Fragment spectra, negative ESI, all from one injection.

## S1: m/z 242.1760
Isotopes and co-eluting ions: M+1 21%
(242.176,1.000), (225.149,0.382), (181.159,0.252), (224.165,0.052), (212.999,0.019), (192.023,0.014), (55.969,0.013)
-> Likely formula C13H25NO3 ([M-H]-, ion C13H24NO3-). Likely class: Fatty Acyls. (p = 1.00). It comes off at 0.5 min. Collision energy 40.
Peak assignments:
  242.176: C13H24NO3- precursor
  225.149: C13H21O3- (NH3 lost)
  224.165: C13H22NO2- (H2O lost)
  181.159: C12H21O- (CH3NO2 lost)
Possible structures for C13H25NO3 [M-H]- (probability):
  13-amino-13-oxotridecanoic acid, NC(=O)CCCCCCCCCCCC(=O)O (in silico), p=17%
  something else, p=83%

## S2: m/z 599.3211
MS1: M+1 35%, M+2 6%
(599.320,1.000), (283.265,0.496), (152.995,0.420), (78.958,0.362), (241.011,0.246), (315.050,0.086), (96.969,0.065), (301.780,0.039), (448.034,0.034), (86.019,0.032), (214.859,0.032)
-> LPI 18:0, C27H53O12P, [M-H]-; lysophosphatidylinositol by its class-specific fragments. Branching and the place of the chain on the backbone are not determined. It comes off at 1.7 min. Collision energy 40.
Peak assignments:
  599.320: C27H52O12P- precursor
  283.265: C18H35O2-
  241.011: C6H10O8P-
  152.995: C3H6O5P-
  96.969: H2O4P-

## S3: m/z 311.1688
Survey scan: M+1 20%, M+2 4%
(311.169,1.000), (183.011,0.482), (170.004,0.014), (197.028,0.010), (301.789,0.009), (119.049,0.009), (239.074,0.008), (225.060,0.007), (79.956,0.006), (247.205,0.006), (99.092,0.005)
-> Likely formula C17H28O3S ([M-H]-, ion C17H27O3S-). Likely class: Benzene and substituted derivatives. (p = 0.98). It comes off at 0.8 min. Collision energy 40.
Peak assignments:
  311.169: C17H27O3S- precursor
  183.011: C8H7O3S-
Possible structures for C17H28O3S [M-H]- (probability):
  4-undecan-3-ylbenzenesulfonic acid, CCCCCCCCC(CC)c1ccc(S(=O)(=O)O)cc1, p=13%
  4-undecan-6-ylbenzenesulfonic acid, CCCCCC(CCCCC)c1ccc(S(=O)(=O)O)cc1, p=11%
  C11-LAS, CCCCCCC(CCCC)c1ccc(S(=O)(=O)O)cc1, p=7%
  4-undecan-2-ylbenzenesulfonic acid, CCCCCCCCCC(C)c1ccc(S(=O)(=O)O)cc1, p=7%
  something else, p=62%

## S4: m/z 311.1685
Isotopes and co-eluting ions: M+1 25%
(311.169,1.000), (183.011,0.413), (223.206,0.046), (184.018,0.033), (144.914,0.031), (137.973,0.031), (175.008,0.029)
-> Likely formula C17H28O3S ([M-H]-, ion C17H27O3S-). Likely class: Benzene and substituted derivatives. (p = 0.95). It comes off at 3.0 min. Collision energy 40.
Peak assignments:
  311.169: C17H27O3S- precursor
  223.206: C15H27O- (C2O2S lost)
  183.011: C8H7O3S-
Possible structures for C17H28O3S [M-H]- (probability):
  4-undecan-6-ylbenzenesulfonic acid, CCCCCC(CCCCC)c1ccc(S(=O)(=O)O)cc1, p=7%
  4-undecan-3-ylbenzenesulfonic acid, CCCCCCCCC(CC)c1ccc(S(=O)(=O)O)cc1, p=4%
  C11-LAS, CCCCCCC(CCCC)c1ccc(S(=O)(=O)O)cc1, p=3%
  something else, p=86%

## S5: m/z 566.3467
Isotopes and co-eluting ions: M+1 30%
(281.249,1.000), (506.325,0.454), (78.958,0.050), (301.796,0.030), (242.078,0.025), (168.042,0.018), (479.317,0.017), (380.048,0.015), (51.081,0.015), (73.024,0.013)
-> Fragments are those of a lysophosphatidylcholine. Mass fits LPC 18:1, C26H52NO7P, as [M+HCOO]-. The chain is known only by its carbons and double bonds. It comes off at 1.7 min. Collision energy 40.
Peak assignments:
  506.325: C25H49NO7P- (C2H4O2 lost)
  281.249: C18H33O2-
  78.958: O3P-

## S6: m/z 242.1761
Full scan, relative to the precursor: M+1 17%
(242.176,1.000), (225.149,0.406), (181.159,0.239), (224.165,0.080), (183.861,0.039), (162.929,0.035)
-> Likely formula C13H25NO3 ([M-H]-, ion C13H24NO3-). Likely class: Fatty Acyls. (p = 0.99). It comes off at 3.2 min. Collision energy 40.
Peak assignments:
  242.176: C13H24NO3- precursor
  225.149: C13H21O3- (NH3 lost)
  224.165: C13H22NO2- (H2O lost)
  181.159: C12H21O- (CH3NO2 lost)
Possible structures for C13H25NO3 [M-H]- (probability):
  13-amino-13-oxotridecanoic acid, NC(=O)CCCCCCCCCCCC(=O)O (in silico), p=17%
  something else, p=83%

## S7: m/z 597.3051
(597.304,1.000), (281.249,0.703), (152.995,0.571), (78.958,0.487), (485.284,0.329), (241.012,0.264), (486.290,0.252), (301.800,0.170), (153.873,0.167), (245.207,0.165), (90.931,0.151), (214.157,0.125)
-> Fragments are those of a lysophosphatidylinositol. Mass fits LPI 18:1, C27H51O12P, as [M-H]-. It comes off at 1.2 min. Collision energy 40.
Peak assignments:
  597.304: C27H50O12P- precursor
  281.249: C18H33O2-
  241.012: C6H10O8P-
  152.995: C3H6O5P-
  78.958: O3P-

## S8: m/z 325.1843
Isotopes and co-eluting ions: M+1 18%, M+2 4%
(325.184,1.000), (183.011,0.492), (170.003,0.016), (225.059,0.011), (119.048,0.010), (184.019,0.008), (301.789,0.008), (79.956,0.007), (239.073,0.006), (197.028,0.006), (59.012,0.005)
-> Likely formula C18H30O3S ([M-H]-, ion C18H29O3S-). Likely class: Benzene and substituted derivatives. (p = 0.99). It comes off at 1.0 min. Collision energy 40.
Peak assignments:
  325.184: C18H29O3S- precursor
  183.011: C8H7O3S-
Possible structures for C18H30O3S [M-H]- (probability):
  4-dodecan-6-ylbenzenesulfonic acid, CCCCCCC(CCCCC)c1ccc(S(=O)(=O)O)cc1, p=24%
  4-dodecan-3-ylbenzenesulfonic acid, CCCCCCCCCC(CC)c1ccc(S(=O)(=O)O)cc1, p=13%
  4-dodecan-5-ylbenzenesulfonic acid, CCCCCCCC(CCCC)c1ccc(S(=O)(=O)O)cc1, p=11%
  Dodecylbenzenesulfonic acid, CCCCCCCCCCCCc1ccc(S(=O)(=O)O)cc1, p=5%
  4-dodecan-4-ylbenzenesulfonic acid, CCCCCCCCC(CCC)c1ccc(S(=O)(=O)O)cc1, p=4%
  something else, p=43%

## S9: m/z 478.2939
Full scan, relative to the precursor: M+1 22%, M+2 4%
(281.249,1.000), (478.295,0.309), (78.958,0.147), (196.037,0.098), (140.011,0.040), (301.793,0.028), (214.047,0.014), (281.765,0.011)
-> Fragments are those of a lysophosphatidylethanolamine. Mass fits LPE 18:1, C23H46NO7P, as [M-H]-. It comes off at 1.9 min. Collision energy 40.
Peak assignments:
  478.295: C23H45NO7P- precursor
  281.249: C18H33O2-
  196.037: C5H11NO5P-
  78.958: O3P-

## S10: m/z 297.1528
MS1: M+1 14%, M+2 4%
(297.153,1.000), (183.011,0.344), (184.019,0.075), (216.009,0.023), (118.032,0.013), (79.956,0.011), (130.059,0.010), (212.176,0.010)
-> Likely formula C16H26O3S ([M-H]-, ion C16H25O3S-). Likely class: Benzene and substituted derivatives. (p = 0.98). It comes off at 0.7 min. Collision energy 40.
Peak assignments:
  297.153: C16H25O3S- precursor
  184.019: C8H8O3S-•
  183.011: C8H7O3S-
Possible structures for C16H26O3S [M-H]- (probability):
  4-decan-3-ylbenzenesulfonic acid, CCCCCCCC(CC)c1ccc(S(=O)(=O)O)cc1, p=19%
  4-decan-2-ylbenzenesulfonic acid, CCCCCCCCC(C)c1ccc(S(=O)(=O)O)cc1, p=7%
  4-decylbenzenesulfonic acid, CCCCCCCCCCc1ccc(S(=O)(=O)O)cc1, p=5%
  4-decan-5-ylbenzenesulfonic acid, CCCCCC(CCCC)c1ccc(S(=O)(=O)O)cc1, p=4%
  C10-LAS, CCCCCCC(CCC)c1ccc(S(=O)(=O)O)cc1, p=4%
  something else, p=61%

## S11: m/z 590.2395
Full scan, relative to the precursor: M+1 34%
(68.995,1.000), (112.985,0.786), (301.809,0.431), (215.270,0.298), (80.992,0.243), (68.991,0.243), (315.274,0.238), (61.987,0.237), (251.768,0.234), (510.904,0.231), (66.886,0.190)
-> Not annotated. It comes off at 3.4 min. Collision energy 40.

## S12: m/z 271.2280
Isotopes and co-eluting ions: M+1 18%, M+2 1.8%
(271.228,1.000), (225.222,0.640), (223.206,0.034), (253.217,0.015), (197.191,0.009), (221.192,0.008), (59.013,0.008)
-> Ion formula C16H31O3-; adduct and structure open. Likely class: Fatty Acyls. (p = 1.00). It comes off at 1.1 min. Collision energy 40.
Peak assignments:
  271.228: C16H31O3- precursor
  225.222: C15H29O- (CH2O2 lost)
  223.206: C15H27O- (CH4O2 lost)

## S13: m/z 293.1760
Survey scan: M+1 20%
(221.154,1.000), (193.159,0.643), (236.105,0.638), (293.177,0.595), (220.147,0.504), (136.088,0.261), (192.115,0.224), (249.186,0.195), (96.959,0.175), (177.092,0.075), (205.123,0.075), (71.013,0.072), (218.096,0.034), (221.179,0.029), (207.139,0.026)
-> Level 4: C17H25O4-. It comes off at 2.8 min. Collision energy 40.
Peak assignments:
  293.177: C17H25O4- precursor
  249.186: C16H25O2- (CO2 lost)
  236.105: C13H16O4-•
  221.154: C14H21O2- (C3H4O2 lost)
  220.147: C14H20O2-•
  205.123: C13H17O2- (C4H8O2 lost)
  193.159: C13H21O-
  192.115: C12H16O2-•
  177.092: C11H13O2-

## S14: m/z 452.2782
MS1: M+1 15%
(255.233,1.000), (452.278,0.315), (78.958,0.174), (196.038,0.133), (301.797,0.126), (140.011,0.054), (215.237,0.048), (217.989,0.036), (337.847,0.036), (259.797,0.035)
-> Level 3: LPE 16:0 | C21H44NO7P | [M-H]-. The spectrum gives chain length, not branching or attachment site. It comes off at 1.6 min. Collision energy 40.
Peak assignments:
  452.278: C21H43NO7P- precursor
  255.233: C16H31O2-
  196.038: C5H11NO5P-
  140.011: C2H7NO4P-

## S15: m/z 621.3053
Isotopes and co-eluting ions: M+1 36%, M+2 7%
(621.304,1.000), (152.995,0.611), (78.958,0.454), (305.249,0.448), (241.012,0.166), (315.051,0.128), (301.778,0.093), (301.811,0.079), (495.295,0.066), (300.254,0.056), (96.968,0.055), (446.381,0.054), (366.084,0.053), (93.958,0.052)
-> Lipid: LPI 20:3 (C29H51O12P, [M-H]-). It comes off at 1.0 min. Collision energy 40.
Peak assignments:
  621.304: C29H50O12P- precursor
  495.295: C27H43O8-
  315.051: C16H11O7-
  305.249: C20H33O2-
  241.012: C6H10O8P-

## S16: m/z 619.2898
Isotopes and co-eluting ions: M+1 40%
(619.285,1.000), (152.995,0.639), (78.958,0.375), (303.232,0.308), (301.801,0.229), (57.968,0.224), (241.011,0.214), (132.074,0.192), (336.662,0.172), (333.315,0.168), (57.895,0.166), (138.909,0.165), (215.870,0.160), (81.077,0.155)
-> lysophosphatidylinositol; LPI 20:4; C29H49O12P; [M-H]-. It comes off at 0.8 min. Collision energy 40.
Peak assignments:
  619.285: C29H48O12P- precursor
  333.315: C23H41O-
  303.232: C20H31O2-
  241.011: C6H10O8P-
  152.995: C3H6O5P-
  78.958: O3P-

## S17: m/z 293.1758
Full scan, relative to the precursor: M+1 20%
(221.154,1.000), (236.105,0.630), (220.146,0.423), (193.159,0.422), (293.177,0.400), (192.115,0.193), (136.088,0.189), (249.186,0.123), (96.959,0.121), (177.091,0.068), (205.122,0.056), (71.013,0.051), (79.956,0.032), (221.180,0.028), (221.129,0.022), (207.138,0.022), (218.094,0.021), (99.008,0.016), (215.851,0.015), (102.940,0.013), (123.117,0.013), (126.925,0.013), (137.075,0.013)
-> The ion is best explained as C17H25O4-. It comes off at 3.5 min. Collision energy 40.
Peak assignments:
  293.177: C17H25O4- precursor
  249.186: C16H25O2- (CO2 lost)
  236.105: C13H16O4-•
  221.154: C14H21O2- (C3H4O2 lost)
  220.146: C14H20O2-•
  205.122: C13H17O2- (C4H8O2 lost)
  193.159: C13H21O-
  192.115: C12H16O2-•
  177.091: C11H13O2-

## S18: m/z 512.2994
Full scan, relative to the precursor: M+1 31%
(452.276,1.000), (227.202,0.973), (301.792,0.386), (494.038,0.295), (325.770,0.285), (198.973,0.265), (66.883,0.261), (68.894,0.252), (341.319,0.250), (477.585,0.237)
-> Fragments are those of a lysophosphatidylcholine. Mass fits LPC 14:0, C22H46NO7P, as [M+HCOO]-. It comes off at 1.0 min. Collision energy 40.
Peak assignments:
  227.202: C14H27O2-

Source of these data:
Organism or sample type: Homo sapiens
Mass spectrometer: Thermo Q Exactive HF hybrid Orbitrap
Study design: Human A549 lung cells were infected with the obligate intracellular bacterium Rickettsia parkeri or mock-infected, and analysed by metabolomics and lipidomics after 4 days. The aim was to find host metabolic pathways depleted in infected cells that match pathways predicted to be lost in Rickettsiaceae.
Material: A549 cells
Time: 4 days
Treatment: mock infection (DMEM only)
Strain: A549
Dataset: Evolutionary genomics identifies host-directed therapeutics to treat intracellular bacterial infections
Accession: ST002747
